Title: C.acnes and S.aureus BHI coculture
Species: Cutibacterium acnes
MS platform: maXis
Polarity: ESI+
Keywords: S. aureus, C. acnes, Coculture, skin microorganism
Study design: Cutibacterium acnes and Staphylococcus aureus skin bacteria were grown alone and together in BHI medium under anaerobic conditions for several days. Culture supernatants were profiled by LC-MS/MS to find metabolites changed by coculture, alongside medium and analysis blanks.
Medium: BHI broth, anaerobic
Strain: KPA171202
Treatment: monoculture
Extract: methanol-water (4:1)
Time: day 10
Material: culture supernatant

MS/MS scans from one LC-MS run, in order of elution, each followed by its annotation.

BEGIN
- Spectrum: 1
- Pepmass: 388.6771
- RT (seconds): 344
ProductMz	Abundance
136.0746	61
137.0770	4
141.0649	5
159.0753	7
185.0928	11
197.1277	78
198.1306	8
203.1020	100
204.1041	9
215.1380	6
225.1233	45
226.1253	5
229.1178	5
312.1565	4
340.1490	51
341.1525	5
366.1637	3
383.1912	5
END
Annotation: No confident match or formula.

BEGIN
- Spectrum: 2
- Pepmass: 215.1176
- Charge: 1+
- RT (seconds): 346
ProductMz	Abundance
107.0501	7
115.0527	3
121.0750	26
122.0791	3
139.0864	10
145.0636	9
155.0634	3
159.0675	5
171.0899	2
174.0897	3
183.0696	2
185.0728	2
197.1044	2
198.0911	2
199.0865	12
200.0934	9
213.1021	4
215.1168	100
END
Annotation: Ion C13H15N2O+, likely [M+H]+ of C13H14N2O; structure open.
Peak assignments: 115.0527 C9H7+ loss of C4H8N2O | 121.0750 C7H9N2+ loss of C6H6O | 139.0864 C7H11N2O+ loss of C6H4 | 145.0636 C10H9O+ loss of C3H6N2 | 159.0675 C10H9NO+• | 174.0897 C11H12NO+ loss of C2H3N | 198.0911 C13H12NO+ loss of NH3 | 199.0865 C12H11N2O+ loss of CH4 | 200.0934 C12H12N2O+• | 215.1168 precursor

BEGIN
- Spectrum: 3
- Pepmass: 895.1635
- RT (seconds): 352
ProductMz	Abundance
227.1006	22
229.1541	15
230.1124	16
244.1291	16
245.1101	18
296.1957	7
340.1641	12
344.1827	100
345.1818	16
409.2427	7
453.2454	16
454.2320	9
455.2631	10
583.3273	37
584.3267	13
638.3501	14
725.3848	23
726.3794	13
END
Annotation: No annotation.

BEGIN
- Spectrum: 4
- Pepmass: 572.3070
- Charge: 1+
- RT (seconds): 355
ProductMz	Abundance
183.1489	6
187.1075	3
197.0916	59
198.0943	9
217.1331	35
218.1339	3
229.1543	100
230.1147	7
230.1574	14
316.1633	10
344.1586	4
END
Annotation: Ion C29H42N5O7+, likely [M+H]+ of C29H41N5O7; structure open.
Peak assignments: 183.1489 C10H19N2O+ | 197.0916 C9H13N2O3+ | 217.1331 C13H17N2O+ | 229.1543 C11H21N2O3+ | 316.1633 C17H22N3O3+

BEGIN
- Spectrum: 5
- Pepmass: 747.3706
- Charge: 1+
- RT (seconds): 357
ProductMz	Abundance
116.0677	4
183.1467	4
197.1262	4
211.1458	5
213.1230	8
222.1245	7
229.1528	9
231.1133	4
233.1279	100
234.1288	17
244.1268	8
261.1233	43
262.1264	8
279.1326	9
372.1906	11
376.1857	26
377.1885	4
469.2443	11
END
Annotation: Ion C39H51N6O9+, likely [M+H]+ of C39H50N6O9; structure open. Class: Polypeptides.
Peak assignments: 213.1230 C10H17N2O3+ | 229.1528 C11H21N2O3+ | 233.1279 C13H17N2O2+ | 261.1233 C14H17N2O3+ | 279.1326 C14H19N2O4+ | 372.1906 C20H26N3O4+ | 376.1857 C19H26N3O5+

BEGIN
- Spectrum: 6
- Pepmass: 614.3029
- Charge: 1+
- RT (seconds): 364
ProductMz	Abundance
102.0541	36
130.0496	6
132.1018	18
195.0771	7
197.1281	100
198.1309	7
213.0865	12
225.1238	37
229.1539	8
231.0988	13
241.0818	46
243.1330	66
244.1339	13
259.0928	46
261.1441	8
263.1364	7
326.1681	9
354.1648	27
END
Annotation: The ion is C27H44N5O11+.
Peak assignments: 102.0541 C4H8NO2+ | 130.0496 C5H8NO3+ | 132.1018 C6H14NO2+ | 197.1281 C10H17N2O2+ | 213.0865 C9H13N2O4+ | 229.1539 C11H21N2O3+ | 231.0988 C12H13N3O2+• | 241.0818 C10H13N2O5+ | 243.1330 C11H19N2O4+ | 261.1441 C11H21N2O5+ | 326.1681 C15H24N3O5+ | 354.1648 C16H24N3O6+

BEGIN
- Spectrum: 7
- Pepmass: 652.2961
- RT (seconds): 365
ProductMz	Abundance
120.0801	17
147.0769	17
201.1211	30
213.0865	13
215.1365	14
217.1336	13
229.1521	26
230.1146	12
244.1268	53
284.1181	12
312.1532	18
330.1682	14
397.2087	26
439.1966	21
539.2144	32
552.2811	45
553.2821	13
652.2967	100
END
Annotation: Not annotated.

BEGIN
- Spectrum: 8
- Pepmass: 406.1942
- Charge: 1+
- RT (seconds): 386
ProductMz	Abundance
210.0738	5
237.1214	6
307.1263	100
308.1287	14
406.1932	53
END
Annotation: Ion C18H29N3NaO6+, likely [M+Na]+ of C18H29N3O6; structure open.
Peak assignments: 237.1214 C12H17N2O3+ loss of C6H12NNaO3 | 406.1932 precursor

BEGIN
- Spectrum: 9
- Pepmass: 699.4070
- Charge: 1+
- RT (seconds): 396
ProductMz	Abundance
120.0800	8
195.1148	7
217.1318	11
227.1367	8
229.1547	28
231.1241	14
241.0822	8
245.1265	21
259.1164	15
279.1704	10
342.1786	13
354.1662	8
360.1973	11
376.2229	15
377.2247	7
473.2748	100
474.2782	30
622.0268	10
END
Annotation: Ion C36H55N6O8+, likely [M+H]+ of C36H54N6O8; structure open.
Peak assignments: 120.0800 C8H10N+ | 217.1318 C13H17N2O+ | 229.1547 C11H21N2O3+ | 231.1241 C14H17NO2+• | 241.0822 C11H9N6O+ | 245.1265 C14H17N2O2+ | 259.1164 C12H19O6+ | 360.1973 C15H28N4O6+• | 473.2748 C25H37N4O5+

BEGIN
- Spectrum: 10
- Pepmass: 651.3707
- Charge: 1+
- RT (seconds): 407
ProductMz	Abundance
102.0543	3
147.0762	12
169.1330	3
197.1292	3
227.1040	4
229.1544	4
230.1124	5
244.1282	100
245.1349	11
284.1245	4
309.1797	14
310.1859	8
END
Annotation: The ion is C31H51N6O9+.
Peak assignments: 147.0762 C5H11N2O3+ | 229.1544 C11H21N2O3+ | 230.1124 C9H16N3O4+ | 244.1282 C10H18N3O4+ | 245.1349 C8H17N6O3+

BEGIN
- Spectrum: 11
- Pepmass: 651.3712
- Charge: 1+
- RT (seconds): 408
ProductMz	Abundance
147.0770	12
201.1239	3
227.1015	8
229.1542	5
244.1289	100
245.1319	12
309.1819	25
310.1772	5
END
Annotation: The ion is C31H51N6O9+.
Peak assignments: 227.1015 C10H15N2O4+ | 229.1542 C11H21N2O3+ | 244.1289 C10H18N3O4+ | 309.1819 C17H21N6+

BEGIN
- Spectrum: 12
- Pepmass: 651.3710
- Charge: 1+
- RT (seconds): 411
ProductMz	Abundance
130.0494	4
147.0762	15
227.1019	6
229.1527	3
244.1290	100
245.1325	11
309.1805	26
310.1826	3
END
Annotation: The ion is C31H51N6O9+.
Peak assignments: 147.0762 C5H11N2O3+ | 244.1290 C10H18N3O4+

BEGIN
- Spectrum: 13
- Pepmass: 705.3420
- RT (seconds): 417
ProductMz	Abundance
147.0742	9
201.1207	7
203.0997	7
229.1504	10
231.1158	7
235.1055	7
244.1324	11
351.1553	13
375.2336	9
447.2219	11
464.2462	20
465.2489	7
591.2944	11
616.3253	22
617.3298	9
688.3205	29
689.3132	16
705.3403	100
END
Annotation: Not annotated.

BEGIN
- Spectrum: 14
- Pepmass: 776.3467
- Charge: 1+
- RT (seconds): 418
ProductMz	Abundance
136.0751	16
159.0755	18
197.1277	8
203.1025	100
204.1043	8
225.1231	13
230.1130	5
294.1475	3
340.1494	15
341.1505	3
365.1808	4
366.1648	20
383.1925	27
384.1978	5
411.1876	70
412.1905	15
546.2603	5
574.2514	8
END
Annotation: Ion C35H50N7O13+, likely [M+H]+ of C35H49N7O13; structure open. Class: Polypeptides.
Peak assignments: 136.0751 C8H10NO+ | 159.0755 C6H11N2O3+ | 197.1277 C10H17N2O2+ | 225.1231 C11H17N2O3+ | 365.1808 C17H25N4O5+ | 546.2603 C19H40N5O13+ | 574.2514 C32H36N3O7+
Chance of each structure for C35H49N7O13 [M+H]+: CC(C)CC(NC(=O)C1CCC(=O)N1)C(=O)NC(CC(=O)O)C(=O)NC(C)C(=O)NC(Cc1ccc(O)cc1)C(=O)N1CCCC1C(=O)NC(CO)C(=O)O (in silico) (10%) | not listed (90%)

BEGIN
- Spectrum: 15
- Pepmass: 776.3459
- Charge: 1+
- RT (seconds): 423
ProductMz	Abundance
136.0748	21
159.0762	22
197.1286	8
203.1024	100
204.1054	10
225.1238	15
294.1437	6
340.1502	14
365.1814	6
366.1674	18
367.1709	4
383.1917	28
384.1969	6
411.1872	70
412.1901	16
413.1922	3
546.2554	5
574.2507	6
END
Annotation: Ion C35H50N7O13+, likely [M+H]+ of C35H49N7O13; structure open.
Peak assignments: 136.0748 C8H10NO+ | 159.0762 C6H11N2O3+ | 197.1286 C10H17N2O2+ | 365.1814 C17H25N4O5+ | 383.1917 C17H27N4O6+
Chance of each structure for C35H49N7O13 [M+H]+: CC(C)CC(NC(=O)C1CCC(=O)N1)C(=O)NC(CC(=O)O)C(=O)NC(C)C(=O)NC(Cc1ccc(O)cc1)C(=O)N1CCCC1C(=O)NC(CO)C(=O)O (in silico) (10%) | not listed (90%)

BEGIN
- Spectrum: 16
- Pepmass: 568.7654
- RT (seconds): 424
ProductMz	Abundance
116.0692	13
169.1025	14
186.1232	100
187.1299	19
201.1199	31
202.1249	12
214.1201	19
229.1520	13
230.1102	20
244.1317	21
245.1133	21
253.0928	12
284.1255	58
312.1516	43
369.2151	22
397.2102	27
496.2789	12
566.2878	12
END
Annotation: Not annotated.

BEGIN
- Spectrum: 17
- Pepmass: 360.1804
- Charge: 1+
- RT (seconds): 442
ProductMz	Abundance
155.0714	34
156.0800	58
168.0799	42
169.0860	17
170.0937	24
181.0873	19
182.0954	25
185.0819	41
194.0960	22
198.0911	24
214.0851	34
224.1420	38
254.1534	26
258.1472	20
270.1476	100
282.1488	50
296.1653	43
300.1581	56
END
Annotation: Ion C20H26NO5+, likely [M+H]+ of C20H25NO5; structure open.
Peak assignments: 155.0714 C11H9N+• | 156.0800 C11H10N+ | 168.0799 C12H10N+ loss of C8H16O5 | 181.0873 C13H11N+• | 182.0954 C13H12N+ loss of C7H14O5 | 185.0819 C12H11NO+• | 194.0960 C14H12N+ loss of C6H14O5 | 198.0911 C13H12NO+ loss of C7H14O4 | 214.0851 C13H12NO2+ loss of C7H14O3 | 224.1420 C16H18N+ loss of C4H8O5 | 254.1534 C17H20NO+ loss of C3H6O4 | 258.1472 C16H20NO2+ loss of C4H6O3 | 270.1476 C17H20NO2+ loss of C3H6O3 | 282.1488 C18H20NO2+ loss of C2H6O3 | 300.1581 C18H22NO3+ loss of C2H4O2

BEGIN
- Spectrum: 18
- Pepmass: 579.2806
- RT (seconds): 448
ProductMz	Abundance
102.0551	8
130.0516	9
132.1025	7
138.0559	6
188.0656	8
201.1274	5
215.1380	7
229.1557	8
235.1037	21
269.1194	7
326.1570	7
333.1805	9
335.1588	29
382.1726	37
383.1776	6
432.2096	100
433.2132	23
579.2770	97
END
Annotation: Not annotated.

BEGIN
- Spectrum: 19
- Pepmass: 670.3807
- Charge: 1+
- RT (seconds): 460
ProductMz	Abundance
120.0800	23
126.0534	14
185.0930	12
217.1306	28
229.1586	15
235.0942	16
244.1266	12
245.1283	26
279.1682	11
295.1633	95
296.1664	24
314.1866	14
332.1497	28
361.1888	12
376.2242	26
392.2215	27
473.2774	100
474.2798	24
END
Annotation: Ion C35H52N5O8+, likely [M+H]+ of C35H51N5O8; structure open. Class: Polypeptides.
Peak assignments: 120.0800 C8H10N+ | 126.0534 C4H6N4O+• | 185.0930 C11H11N3+• | 229.1586 C16H21O+ | 235.0942 C11H13N3O3+• | 245.1283 C14H17N2O2+ | 279.1682 C15H23N2O3+ | 295.1633 C15H23N2O4+ | 314.1866 C20H26O3+• | 332.1497 C19H18N5O+ | 361.1888 C23H25N2O2+ | 392.2215 C25H30NO3+ | 473.2774 C30H37N2O3+ loss of C5H15N3O5

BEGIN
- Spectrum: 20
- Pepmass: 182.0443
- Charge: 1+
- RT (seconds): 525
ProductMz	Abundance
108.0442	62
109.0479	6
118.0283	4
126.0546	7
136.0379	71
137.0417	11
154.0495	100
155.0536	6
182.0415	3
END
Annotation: Ion C8H8NO4+, likely [M+H]+ of C8H7NO4; structure open.
Peak assignments: 108.0442 C6H6NO+ loss of C2H2O3 | 126.0546 C6H8NO2+ loss of C2O2 | 136.0379 C7H6NO2+ loss of CH2O2 | 154.0495 C7H8NO3+ loss of CO

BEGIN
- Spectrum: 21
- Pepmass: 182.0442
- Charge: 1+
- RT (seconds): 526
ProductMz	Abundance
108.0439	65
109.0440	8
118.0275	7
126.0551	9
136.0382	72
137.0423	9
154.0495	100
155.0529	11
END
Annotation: Ion C8H8NO4+, likely [M+H]+ of C8H7NO4; structure open.
Peak assignments: 108.0439 C6H6NO+ loss of C2H2O3 | 118.0275 C7H4NO+ loss of CH2O2 + H2O | 126.0551 C6H8NO2+ loss of C2O2 | 136.0382 C7H6NO2+ loss of CH2O2 | 154.0495 C7H8NO3+ loss of CO

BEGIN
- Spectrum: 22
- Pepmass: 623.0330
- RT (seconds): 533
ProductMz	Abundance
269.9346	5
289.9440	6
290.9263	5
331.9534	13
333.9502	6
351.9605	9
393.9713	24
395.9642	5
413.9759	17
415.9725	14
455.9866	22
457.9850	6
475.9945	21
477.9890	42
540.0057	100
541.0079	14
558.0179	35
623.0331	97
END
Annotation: Unassigned.

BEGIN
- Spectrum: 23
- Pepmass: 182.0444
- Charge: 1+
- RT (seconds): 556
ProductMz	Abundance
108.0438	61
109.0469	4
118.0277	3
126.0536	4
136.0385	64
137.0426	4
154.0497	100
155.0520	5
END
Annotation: The ion is C8H8NO4+.
Peak assignments: 108.0438 C6H6NO+ loss of C2H2O3 | 136.0385 C7H6NO2+ loss of CH2O2 | 154.0497 C7H8NO3+ loss of CO

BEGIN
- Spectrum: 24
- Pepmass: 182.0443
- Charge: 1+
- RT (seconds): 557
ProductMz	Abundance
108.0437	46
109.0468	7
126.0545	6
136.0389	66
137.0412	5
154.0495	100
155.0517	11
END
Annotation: The ion is C8H8NO4+.
Peak assignments: 108.0437 C6H6NO+ loss of C2H2O3 | 126.0545 C6H8NO2+ loss of C2O2 | 136.0389 C7H6NO2+ loss of CH2O2 | 154.0495 C7H8NO3+ loss of CO

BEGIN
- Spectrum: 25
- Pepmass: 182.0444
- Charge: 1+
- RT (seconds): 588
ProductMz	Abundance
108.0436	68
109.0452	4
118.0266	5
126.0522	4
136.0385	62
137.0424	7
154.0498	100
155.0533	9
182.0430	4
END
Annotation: Ion C8H8NO4+, likely [M+H]+ of C8H7NO4; structure open.
Peak assignments: 108.0436 C6H6NO+ loss of C2H2O3 | 136.0385 C7H6NO2+ loss of CH2O2 | 154.0498 C7H8NO3+ loss of CO | 182.0430 precursor

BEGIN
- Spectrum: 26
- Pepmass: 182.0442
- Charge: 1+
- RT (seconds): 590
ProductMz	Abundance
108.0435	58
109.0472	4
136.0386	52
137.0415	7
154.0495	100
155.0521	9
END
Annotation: Ion C8H8NO4+, likely [M+H]+ of C8H7NO4; structure open.
Peak assignments: 108.0435 C6H6NO+ loss of C2H2O3 | 136.0386 C7H6NO2+ loss of CH2O2 | 154.0495 C7H8NO3+ loss of CO

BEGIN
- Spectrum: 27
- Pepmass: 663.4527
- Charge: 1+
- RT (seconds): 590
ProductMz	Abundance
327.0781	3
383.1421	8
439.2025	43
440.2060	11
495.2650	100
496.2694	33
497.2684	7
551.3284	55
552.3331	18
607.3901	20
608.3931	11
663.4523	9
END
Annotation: Neutral formula C42H63O4P ([M+H]+); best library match Tris(2,4-di-tert-butylphenyl)phosphate, SMILES CC(C)(C)c1ccc(OP(=O)(Oc2ccc(C(C)(C)C)cc2C(C)(C)C)Oc2ccc(C(C)(C)C)cc2C(C)(C)C)c(C(C)(C)C)c1. (Organic phosphoric acids and derivatives).
Peak assignments: 439.2025 C26H32O4P+ | 495.2650 C30H40O4P+ loss of C12H24 | 551.3284 C34H48O4P+ loss of C8H16 | 607.3901 C38H56O4P+ loss of C4H8 | 663.4523 precursor

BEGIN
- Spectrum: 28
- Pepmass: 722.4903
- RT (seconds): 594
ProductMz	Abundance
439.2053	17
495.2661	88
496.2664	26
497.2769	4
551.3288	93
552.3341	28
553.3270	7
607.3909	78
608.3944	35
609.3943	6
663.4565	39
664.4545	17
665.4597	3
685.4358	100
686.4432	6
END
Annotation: No confident match or formula.

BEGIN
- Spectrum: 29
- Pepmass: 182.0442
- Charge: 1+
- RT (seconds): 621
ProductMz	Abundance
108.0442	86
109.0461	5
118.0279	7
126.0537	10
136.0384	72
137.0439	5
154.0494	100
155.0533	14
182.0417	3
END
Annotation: Ion C8H8NO4+, likely [M+H]+ of C8H7NO4; structure open.
Peak assignments: 108.0442 C6H6NO+ loss of C2H2O3 | 118.0279 C7H4NO+ loss of CH2O2 + H2O | 126.0537 C6H8NO2+ loss of C2O2 | 136.0384 C7H6NO2+ loss of CH2O2 | 154.0494 C7H8NO3+ loss of CO
